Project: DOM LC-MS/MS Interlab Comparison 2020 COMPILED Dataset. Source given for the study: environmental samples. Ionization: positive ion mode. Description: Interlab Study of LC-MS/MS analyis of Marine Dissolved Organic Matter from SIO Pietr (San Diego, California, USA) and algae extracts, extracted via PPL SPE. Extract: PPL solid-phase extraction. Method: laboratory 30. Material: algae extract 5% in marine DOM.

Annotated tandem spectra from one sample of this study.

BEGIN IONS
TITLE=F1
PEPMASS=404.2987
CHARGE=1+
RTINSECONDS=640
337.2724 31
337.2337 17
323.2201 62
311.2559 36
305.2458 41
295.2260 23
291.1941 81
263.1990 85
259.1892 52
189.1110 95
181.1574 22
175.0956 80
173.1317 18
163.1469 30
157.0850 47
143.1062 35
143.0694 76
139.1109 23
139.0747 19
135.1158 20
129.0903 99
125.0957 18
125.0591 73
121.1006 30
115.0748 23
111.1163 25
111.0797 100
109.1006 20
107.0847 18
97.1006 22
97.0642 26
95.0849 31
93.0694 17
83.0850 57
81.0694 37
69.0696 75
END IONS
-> Ion C21H42NO6+, likely [M+NH4]+ of C21H38O6; structure open.
Fragment ions: 323.2201 = C19H31O4+ loss of C2H11NO2 | 311.2559 = C19H35O3+ loss of C2H7NO3 | 305.2458 = C20H33O2+ loss of CH9NO4 | 295.2260 = C18H31O3+ | 291.1941 = C18H27O3+ | 259.1892 = C14H27O4+ | 189.1110 = C9H17O4+ | 181.1574 = C12H21O+ | 175.0956 = C8H15O4+ | 173.1317 = C13H17+ | 163.1469 = C12H19+ | 157.0850 = C8H13O3+ | 143.1062 = C8H15O2+ | 143.0694 = C7H11O3+ | 139.1109 = C9H15O+ | 139.0747 = C8H11O2+ | 135.1158 = C10H15+ | 129.0903 = C7H13O2+ | 125.0957 = C8H13O+ | 125.0591 = C7H9O2+ | 121.1006 = C9H13+ | 115.0748 = C6H11O2+ | 111.1163 = C8H15+ | 111.0797 = C7H11O+ | 109.1006 = C8H13+ | 107.0847 = C8H11+ | 97.1006 = C7H13+ | 97.0642 = C6H9O+ | 95.0849 = C7H11+ | 93.0694 = C7H9+ | 83.0850 = C6H11+ | 81.0694 = C6H9+ | 69.0696 = C5H9+

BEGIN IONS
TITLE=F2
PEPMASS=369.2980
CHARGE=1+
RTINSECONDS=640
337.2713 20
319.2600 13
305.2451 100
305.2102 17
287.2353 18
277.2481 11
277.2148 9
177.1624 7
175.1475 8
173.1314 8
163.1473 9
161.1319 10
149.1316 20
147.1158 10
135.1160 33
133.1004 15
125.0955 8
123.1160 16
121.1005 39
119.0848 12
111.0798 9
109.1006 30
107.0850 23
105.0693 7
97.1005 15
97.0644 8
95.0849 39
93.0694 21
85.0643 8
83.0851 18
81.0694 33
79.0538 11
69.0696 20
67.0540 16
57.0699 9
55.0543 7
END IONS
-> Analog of 11-deoxy Prostaglandin F1-beta (CCCCCC(O)C=CC1CCC(O)C1CCCCCCC(=O)O); mass difference +28.0313, +C2H4. (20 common, 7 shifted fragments) So [M+H]+ of C22H40O4. Treat the relationship as a lead only.
Fragment ions: 305.2451 = C20H33O2+ loss of C2H8O2 | 287.2353 = C20H31O+ loss of C2H10O3 | 177.1624 = C13H21+ | 175.1475 = C13H19+ | 163.1473 = C12H19+ | 161.1319 = C12H17+ | 149.1316 = C11H17+ | 147.1158 = C11H15+ | 135.1160 = C10H15+ | 133.1004 = C10H13+ | 123.1160 = C9H15+ | 121.1005 = C9H13+ | 119.0848 = C9H11+ | 109.1006 = C8H13+ | 107.0850 = C8H11+ | 105.0693 = C8H9+ | 97.1005 = C7H13+ | 95.0849 = C7H11+ | 93.0694 = C7H9+ | 83.0851 = C6H11+ | 81.0694 = C6H9+ | 79.0538 = C6H7+ | 69.0696 = C5H9+ | 67.0540 = C5H7+

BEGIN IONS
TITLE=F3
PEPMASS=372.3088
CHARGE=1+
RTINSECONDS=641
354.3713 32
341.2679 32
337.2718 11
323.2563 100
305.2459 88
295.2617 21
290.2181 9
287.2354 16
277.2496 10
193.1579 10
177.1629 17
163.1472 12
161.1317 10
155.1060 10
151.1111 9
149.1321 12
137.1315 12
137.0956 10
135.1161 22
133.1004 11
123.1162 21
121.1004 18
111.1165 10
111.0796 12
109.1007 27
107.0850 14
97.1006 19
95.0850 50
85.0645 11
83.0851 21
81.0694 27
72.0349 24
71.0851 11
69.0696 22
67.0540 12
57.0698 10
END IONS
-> Ion C21H42NO4+, likely [M+NH4]+ of C21H38O4; structure open.
Fragment ions: 337.2718 = C21H37O3+ loss of H2O + NH3 | 323.2563 = C20H35O3+ loss of CH7NO | 305.2459 = C20H33O2+ loss of CH9NO2 | 295.2617 = C19H35O2+ loss of C2H7NO2 | 287.2354 = C20H31O+ loss of CH11NO3 | 193.1579 = C13H21O+ | 177.1629 = C13H21+ | 163.1472 = C12H19+ | 161.1317 = C12H17+ | 155.1060 = C9H15O2+ | 151.1111 = C10H15O+ | 149.1321 = C11H17+ | 137.1315 = C10H17+ | 137.0956 = C9H13O+ | 135.1161 = C10H15+ | 133.1004 = C10H13+ | 123.1162 = C9H15+ | 121.1004 = C9H13+ | 111.1165 = C8H15+ | 111.0796 = C7H11O+ | 109.1007 = C8H13+ | 107.0850 = C8H11+ | 97.1006 = C7H13+ | 95.0850 = C7H11+ | 85.0645 = C5H9O+ | 83.0851 = C6H11+ | 81.0694 = C6H9+ | 71.0851 = C5H11+ | 69.0696 = C5H9+ | 67.0540 = C5H7+ | 57.0698 = C4H9+

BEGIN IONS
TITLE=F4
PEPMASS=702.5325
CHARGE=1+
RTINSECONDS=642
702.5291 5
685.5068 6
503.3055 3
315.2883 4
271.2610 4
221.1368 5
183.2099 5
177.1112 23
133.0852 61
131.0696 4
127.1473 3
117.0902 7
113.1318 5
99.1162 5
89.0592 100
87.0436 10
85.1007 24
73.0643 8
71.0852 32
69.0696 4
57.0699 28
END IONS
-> Ion C35H76NO12+, likely [M+NH4]+ of C35H72O12; structure open. Likely class: Organooxygen compounds.
Candidates for C35H72O12 [M+NH4]+, with the chance of each: CCCCCCCCCCCCCOCCOCCOCCOCCOCCOCCOCCOCCOCCOCCOCCO: 30% | CC(C)CCCCCCCCCCOCCOCCOCCOCCOCCOCCOCCOCCOCCOCCOCCO: 8% | something else: 62%
Fragment ions: 702.5291 = precursor | 685.5068 = C35H73O12+ loss of NH3 | 221.1368 = C10H21O5+ | 183.2099 = C13H27+ | 177.1112 = C8H17O4+ | 133.0852 = C6H13O3+ | 131.0696 = C6H11O3+ | 117.0902 = C6H13O2+ | 113.1318 = C8H17+ | 99.1162 = C7H15+ | 89.0592 = C4H9O2+ | 87.0436 = C4H7O2+ | 85.1007 = C6H13+ | 73.0643 = C4H9O+ | 71.0852 = C5H11+ | 57.0699 = C4H9+

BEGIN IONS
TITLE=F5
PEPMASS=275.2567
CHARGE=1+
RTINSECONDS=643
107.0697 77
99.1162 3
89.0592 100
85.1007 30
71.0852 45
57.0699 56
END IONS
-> Ion formula C16H35O3+; adduct and structure open. Likely class: Organooxygen compounds.
Fragment ions: 107.0697 = C4H11O3+ | 85.1007 = C6H13+ | 71.0852 = C5H11+ | 57.0699 = C4H9+

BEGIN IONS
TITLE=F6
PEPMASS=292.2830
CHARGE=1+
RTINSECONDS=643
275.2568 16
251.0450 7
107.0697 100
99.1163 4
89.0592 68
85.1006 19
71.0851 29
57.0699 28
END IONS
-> Ion C16H38NO3+, likely [M+NH4]+ of C16H34O3; structure open. Likely class: Organooxygen compounds.
Candidates for C16H34O3 [M+NH4]+, with the chance of each: 2-(2-dodecoxyethoxy)ethanol, CCCCCCCCCCCCOCCOCCO: 48% | something else: 52%
Fragment ions: 275.2568 = C16H35O3+ loss of NH3 | 107.0697 = C4H11O3+ | 85.1006 = C6H13+ | 71.0851 = C5H11+ | 57.0699 = C4H9+

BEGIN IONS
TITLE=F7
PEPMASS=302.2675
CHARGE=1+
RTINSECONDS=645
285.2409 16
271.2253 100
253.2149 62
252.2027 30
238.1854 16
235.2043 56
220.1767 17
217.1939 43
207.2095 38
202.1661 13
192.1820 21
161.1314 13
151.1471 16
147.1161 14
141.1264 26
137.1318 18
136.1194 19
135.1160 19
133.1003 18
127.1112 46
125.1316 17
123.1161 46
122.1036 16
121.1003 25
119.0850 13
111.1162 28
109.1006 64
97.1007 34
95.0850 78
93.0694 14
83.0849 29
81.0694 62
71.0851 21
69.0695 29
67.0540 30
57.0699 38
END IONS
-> Ion formula C17H36NO3+; adduct and structure open.
Fragment ions: 285.2409 = C17H33O3+ loss of NH3 | 271.2253 = C16H31O3+ loss of CH5N | 253.2149 = C16H29O2+ loss of CH7NO | 235.2043 = C16H27O+ loss of CH9NO2 | 217.1939 = C16H25+ loss of CH11NO3 | 207.2095 = C15H27+ loss of C2H9NO3 | 161.1314 = C12H17+ | 151.1471 = C11H19+ | 147.1161 = C11H15+ | 141.1264 = C9H17O+ | 137.1318 = C10H17+ | 135.1160 = C10H15+ | 133.1003 = C10H13+ | 127.1112 = C8H15O+ | 125.1316 = C9H17+ | 123.1161 = C9H15+ | 121.1003 = C9H13+ | 119.0850 = C9H11+ | 111.1162 = C8H15+ | 109.1006 = C8H13+ | 97.1007 = C7H13+ | 95.0850 = C7H11+ | 93.0694 = C7H9+ | 83.0849 = C6H11+ | 81.0694 = C6H9+ | 71.0851 = C5H11+ | 69.0695 = C5H9+ | 67.0540 = C5H7+ | 57.0699 = C4H9+

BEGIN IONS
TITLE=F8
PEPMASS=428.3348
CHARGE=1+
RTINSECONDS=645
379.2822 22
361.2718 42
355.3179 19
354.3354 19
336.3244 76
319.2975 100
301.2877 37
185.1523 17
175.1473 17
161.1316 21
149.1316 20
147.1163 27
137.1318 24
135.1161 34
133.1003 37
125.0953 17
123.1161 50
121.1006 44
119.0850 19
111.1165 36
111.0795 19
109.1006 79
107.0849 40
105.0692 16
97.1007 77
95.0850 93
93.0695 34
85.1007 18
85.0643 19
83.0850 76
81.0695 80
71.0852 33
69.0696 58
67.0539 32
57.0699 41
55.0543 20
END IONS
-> Ion formula C24H46NO5+; adduct and structure open.
Fragment ions: 379.2822 = C23H39O4+ loss of CH7NO | 361.2718 = C23H37O3+ loss of CH9NO2 | 355.3179 = C22H43O3+ loss of C2H3NO2 | 354.3354 = C22H44NO2+ loss of C2H2O3 | 336.3244 = C22H42NO+ loss of C2H4O4 | 319.2975 = C22H39O+ | 301.2877 = C22H37+ | 185.1523 = C11H21O2+ | 175.1473 = C13H19+ | 161.1316 = C12H17+ | 149.1316 = C11H17+ | 147.1163 = C11H15+ | 137.1318 = C10H17+ | 135.1161 = C10H15+ | 133.1003 = C10H13+ | 125.0953 = C8H13O+ | 123.1161 = C9H15+ | 121.1006 = C9H13+ | 119.0850 = C9H11+ | 111.1165 = C8H15+ | 111.0795 = C7H11O+ | 109.1006 = C8H13+ | 107.0849 = C8H11+ | 105.0692 = C8H9+ | 97.1007 = C7H13+ | 95.0850 = C7H11+ | 93.0695 = C7H9+ | 85.1007 = C6H13+ | 85.0643 = C5H9O+ | 83.0850 = C6H11+ | 81.0695 = C6H9+ | 71.0852 = C5H11+ | 69.0696 = C5H9+ | 67.0539 = C5H7+ | 57.0699 = C4H9+ | 55.0543 = C4H7+
